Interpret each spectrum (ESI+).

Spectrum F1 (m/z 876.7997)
Dominant [above 50% of base peak]: 876.798 [C55H106NO6+ (precursor)]
Intermediate [10-50%]: 577.516 [C37H69O4+], 603.533 [C39H71O4+], 605.547 [C39H73O4+]
Minor [below 10%]: 549.489 [C35H65O4+], 551.500 [C35H67O4+], 575.504 [C37H67O4+], 579.533 [C37H71O4+], 591.530 [C38H71O4+], 631.565 [C41H75O4+]
Annotation: triacylglycerol; TG 52:2; C55H102O6; [M+NH4]+. Sum composition; the individual chains are not resolved. It comes off at 639 s.

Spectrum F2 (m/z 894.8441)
Dominant [above 50% of base peak]: 894.845 [C56H112NO6+ (precursor)]
Intermediate [10-50%]: 579.532 [C37H71O4+], 580.535, 581.538
Minor [below 10%]: 253.253 [C17H33O+]
Annotation: Composition C56H112NO6+; not identified further. (p = 1.00). It comes off at 654 s.

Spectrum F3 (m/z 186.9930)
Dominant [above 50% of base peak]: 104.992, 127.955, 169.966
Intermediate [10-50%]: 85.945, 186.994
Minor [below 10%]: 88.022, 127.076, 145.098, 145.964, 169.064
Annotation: No confident match or formula. It comes off at 648 s.

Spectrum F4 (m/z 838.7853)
Dominant [above 50% of base peak]: 551.500 [C35H67O4+], 838.782 [C52H104NO6+ (precursor)]
Intermediate [10-50%]: 537.487 [C34H65O4+], 565.516 [C36H69O4+], 579.531 [C37H71O4+]
Minor [below 10%]: 593.551 [C38H73O4+], 761.503
Annotation: triacylglycerol; TG 49:0; C52H100O6; [M+NH4]+. It comes off at 641 s.

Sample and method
Preparation in this study: Serum lipid extraction.
Sample metadata: run type: standard; material: lipid standards; method: LC-QTOF positive mode
Dataset: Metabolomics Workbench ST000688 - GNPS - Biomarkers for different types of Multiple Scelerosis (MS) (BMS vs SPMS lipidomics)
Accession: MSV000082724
